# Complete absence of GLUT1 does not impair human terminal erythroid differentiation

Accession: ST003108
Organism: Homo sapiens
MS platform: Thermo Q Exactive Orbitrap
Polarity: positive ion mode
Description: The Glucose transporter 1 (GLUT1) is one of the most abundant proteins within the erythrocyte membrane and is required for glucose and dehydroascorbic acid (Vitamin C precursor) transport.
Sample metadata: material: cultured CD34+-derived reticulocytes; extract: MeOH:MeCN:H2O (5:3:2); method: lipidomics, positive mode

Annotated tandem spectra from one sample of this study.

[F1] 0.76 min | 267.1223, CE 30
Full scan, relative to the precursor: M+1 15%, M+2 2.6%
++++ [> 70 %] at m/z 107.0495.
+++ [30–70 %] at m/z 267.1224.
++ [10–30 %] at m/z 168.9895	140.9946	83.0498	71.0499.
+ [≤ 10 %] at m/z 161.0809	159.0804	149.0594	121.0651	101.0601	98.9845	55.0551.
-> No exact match. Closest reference: Phomopsolid B, CC=C(C)C(=O)OC1C=CC(=O)OC1C=CC(O)C(C)O ([M+H-H2O]+ 279.1227), shifted by -12.0000 (-C). (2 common, 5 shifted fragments) Ion formula C14H19O5+. The link is tentative.
Assigned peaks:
  55.0551 C4H7+
  71.0499 C4H7O+
  83.0498 C5H7O+
  101.0601 C5H9O2+
  107.0495 C7H7O+
  121.0651 C8H9O+
  149.0594 C9H9O2+
  267.1224 C14H19O5+ precursor

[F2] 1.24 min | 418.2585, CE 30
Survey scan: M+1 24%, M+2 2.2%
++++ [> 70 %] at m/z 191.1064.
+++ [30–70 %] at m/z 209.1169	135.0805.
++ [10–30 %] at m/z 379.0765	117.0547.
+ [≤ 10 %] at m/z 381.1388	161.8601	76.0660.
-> C24H36NO5+; most likely C24H32O5 as [M+NH4]+. No structure assigned. Likely class: Benzene and substituted derivatives. Estimated probability 0.97.
Assigned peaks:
  117.0547 C5H9O3+
  135.0805 C9H11O+
  191.1064 C12H15O2+
Possible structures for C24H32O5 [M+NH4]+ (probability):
  CCCOCC(O)COc1ccc(C(C)(C)c2ccc(OCC3CO3)cc2)cc1: 27%
  CC(C)OCC(O)COc1ccc(C(C)(C)c2ccc(OCC3CO3)cc2)cc1 (in silico): 16%
  something else: 57%

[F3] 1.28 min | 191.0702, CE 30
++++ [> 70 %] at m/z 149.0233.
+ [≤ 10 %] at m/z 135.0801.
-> Composition C11H11O3+; not identified further. Estimated probability 0.96.
Assigned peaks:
  135.0801 C9H11O+ loss of C2O2
  149.0233 C8H5O3+ loss of C3H6
Possible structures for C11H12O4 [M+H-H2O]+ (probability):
  2-propoxycarbonylbenzoic acid, CCCOC(=O)c1ccccc1C(=O)O: 34%
  something else: 66%

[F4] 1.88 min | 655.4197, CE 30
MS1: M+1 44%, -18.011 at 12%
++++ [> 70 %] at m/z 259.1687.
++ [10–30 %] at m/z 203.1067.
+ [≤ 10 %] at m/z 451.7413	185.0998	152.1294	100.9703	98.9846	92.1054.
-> No confident match or formula.
